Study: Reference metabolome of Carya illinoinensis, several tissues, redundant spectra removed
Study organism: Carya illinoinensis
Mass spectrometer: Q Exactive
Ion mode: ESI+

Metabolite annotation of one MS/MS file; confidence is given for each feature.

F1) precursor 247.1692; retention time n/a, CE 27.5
#1 105.070 / 37% "C8H9+"
#2 107.086 / 37% "C8H11+"
#3 119.086 / 56% "C9H11+"
#4 131.086 / 41% "C10H11+"
#5 133.101 / 73% "C10H13+"
#6 145.101 / 47% "C11H13+"
#7 159.117 / 44% "C12H15+"
#8 177.091 / 48% "C11H13O2+"
#9 201.164 / 100% "C15H21+"
#10 247.169 / 33% "C16H23O2+ (precursor)"
ID: Ion C16H23O2+, likely [M+H]+ of C16H22O2; structure open.

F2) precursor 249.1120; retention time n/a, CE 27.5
#1 128.062 / 9% "C10H8+•"
#2 129.070 / 20% "C10H9+"
#3 131.086 / 17% "C10H11+"
#4 141.070 / 11% "C11H9+"
#5 144.057 / 10% "C10H8O+•"
#6 157.065 / 9% "C11H9O+"
#7 159.080 / 28% "C11H11O+"
#8 187.075 / 19% "C12H11O2+"
#9 204.078 / 12% "C12H12O3+•"
#10 249.112 / 100% "C14H17O4+ (precursor)"
ID: Composition C14H17O4+; not identified further.

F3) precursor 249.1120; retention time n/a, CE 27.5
#1 128.062 / 10% "C10H8+•"
#2 129.070 / 20% "C10H9+"
#3 131.086 / 17% "C10H11+"
#4 141.070 / 9% "C11H9+"
#5 144.057 / 9% "C10H8O+•"
#6 157.065 / 10% "C11H9O+"
#7 159.080 / 27% "C11H11O+"
#8 187.075 / 19% "C12H11O2+"
#9 204.078 / 12% "C12H12O3+•"
#10 249.112 / 100% "C14H17O4+ (precursor)"
ID: Composition C14H17O4+; not identified further.

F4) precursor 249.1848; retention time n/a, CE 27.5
#1 55.055 / 12%
#2 95.086 / 19% "C7H11+"
#3 105.070 / 15% "C8H9+"
#4 107.086 / 15% "C8H11+"
#5 109.102 / 12% "C8H13+"
#6 119.086 / 24% "C9H11+"
#7 133.101 / 29% "C10H13+"
#8 147.117 / 22% "C11H15+"
#9 203.180 / 100% "C15H23+"
#10 249.185 / 16% "C16H25O2+ (precursor)"
ID: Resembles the [M+H]+ spectrum of b-Caryophyllene oxide (C=C1CCC2OC2(C)CCC2C1CC2(C)C, m/z 221.1900); the precursor differs by +CO. Ion C16H25O2+, neutral C16H24O2. The formula is firmer than the structure.

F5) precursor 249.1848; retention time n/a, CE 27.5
#1 81.071 / 20% "C6H9+"
#2 95.086 / 21% "C7H11+"
#3 105.070 / 17% "C8H9+"
#4 107.086 / 23% "C8H11+"
#5 119.086 / 24% "C9H11+"
#6 133.101 / 18% "C10H13+"
#7 147.117 / 17% "C11H15+"
#8 203.180 / 29% "C15H23+"
#9 231.174 / 21% "C16H23O+"
#10 249.185 / 100% "C16H25O2+ (precursor)"
ID: Composition C16H25O2+; not identified further.

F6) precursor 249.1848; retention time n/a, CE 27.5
#1 55.055 / 11%
#2 95.086 / 16% "C7H11+"
#3 105.070 / 14% "C8H9+"
#4 107.086 / 16% "C8H11+"
#5 109.102 / 12% "C8H13+"
#6 119.086 / 25% "C9H11+"
#7 133.101 / 28% "C10H13+"
#8 147.117 / 22% "C11H15+"
#9 203.180 / 100% "C15H23+"
#10 249.185 / 24% "C16H25O2+ (precursor)"
ID: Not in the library, but it fragments like b-Caryophyllene oxide (C=C1CCC2OC2(C)CCC2C1CC2(C)C) offset by +27.9949 = +CO. So [M+H]+ of C16H24O2. Treat the relationship as a lead only.

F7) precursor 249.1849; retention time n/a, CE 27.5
#1 81.071 / 9% "C6H9+"
#2 91.055 / 14% "C7H7+"
#3 105.070 / 21% "C8H9+"
#4 107.086 / 9% "C8H11+"
#5 119.086 / 15% "C9H11+"
#6 133.101 / 30% "C10H13+"
#7 147.117 / 13% "C11H15+"
#8 189.164 / 16% "C14H21+"
#9 217.159 / 18% "C15H21O+"
#10 249.185 / 100% "C16H25O2+ (precursor)"
ID: Composition C16H25O2+; not identified further.

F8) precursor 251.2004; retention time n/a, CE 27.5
#1 95.086 / 43% "C7H11+"
#2 98.985 / 37%
#3 109.101 / 25% "C8H13+"
#4 119.086 / 24% "C9H11+"
#5 121.101 / 24% "C9H13+"
#6 133.101 / 100% "C10H13+"
#7 159.117 / 47%
#8 173.133 / 31% "C13H17+"
#9 215.179 / 48% "C16H23+"
#10 251.200 / 73% "C16H27O2+ (precursor)"
ID: Composition C16H27O2+; not identified further.

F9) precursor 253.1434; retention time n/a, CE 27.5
#1 81.071 / 59% "C6H9+"
#2 93.070 / 55% "C7H9+"
#3 98.985 / 61%
#4 105.070 / 34% "C8H9+"
#5 109.065 / 34% "C7H9O+"
#6 121.065 / 100% "C8H9O+"
#7 147.117 / 35% "C11H15+"
#8 199.112 / 34% "C14H15O+"
#9 217.122 / 87% "C14H17O2+"
#10 235.133 / 50% "C14H19O3+"
ID: Composition C14H21O4+; not identified further.

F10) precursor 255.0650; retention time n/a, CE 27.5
#1 67.019 / 2% "C4H3O+"
#2 68.998 / 1% "C3HO2+"
#3 93.071 / 1%
#4 103.055 / 3% "C8H7+"
#5 105.034 / 1% "C7H5O+"
#6 129.034 / 2% "C9H5O+"
#7 147.044 / 1% "C9H7O2+"
#8 153.018 / 9% "C7H5O4+"
#9 209.060 / 1% "C14H9O2+"
#10 255.065 / 100% "C15H11O4+ (precursor)"
ID: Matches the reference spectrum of Chrysin. Formula C15H10O4, ion [M+H]+, structure O=c1cc(-c2ccccc2)oc2cc(O)cc(O)c12.

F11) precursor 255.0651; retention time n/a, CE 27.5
#1 67.019 / 2% "C4H3O+"
#2 68.998 / 1% "C3HO2+"
#3 103.055 / 3% "C8H7+"
#4 105.034 / 1% "C7H5O+"
#5 129.034 / 1% "C9H5O+"
#6 147.044 / 1% "C9H7O2+"
#7 153.018 / 9% "C7H5O4+"
#8 171.029 / 1%
#9 209.060 / 1% "C14H9O2+"
#10 255.065 / 100% "C15H11O4+ (precursor)"
ID: [M+H]+ of Chrysin (C15H10O4); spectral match. c12cc(O)cc(O)c1c(=O)cc(-c1ccccc1)o2 Ambiguous: 7,4'-Dihydroxyflavone (O=c1cc(-c2ccc(O)cc2)oc2cc(O)ccc12) fits too. Class: Phenylpropanoids and polyketides > Flavonoids.

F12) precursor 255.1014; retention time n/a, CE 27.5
#1 157.065 / 15% "C11H9O+"
#2 194.073 / 11% "C14H10O+•"
#3 197.059 / 9% "C13H9O2+"
#4 198.067 / 40% "C13H10O2+•"
#5 199.112 / 15% "C14H15O+"
#6 209.096 / 37% "C15H13O+"
#7 212.083 / 11% "C14H12O2+•"
#8 226.062 / 14% "C14H10O3+•"
#9 227.106 / 100% "C15H15O2+"
#10 255.101 / 54% "C16H15O3+ (precursor)"
ID: Composition C16H15O3+; not identified further.
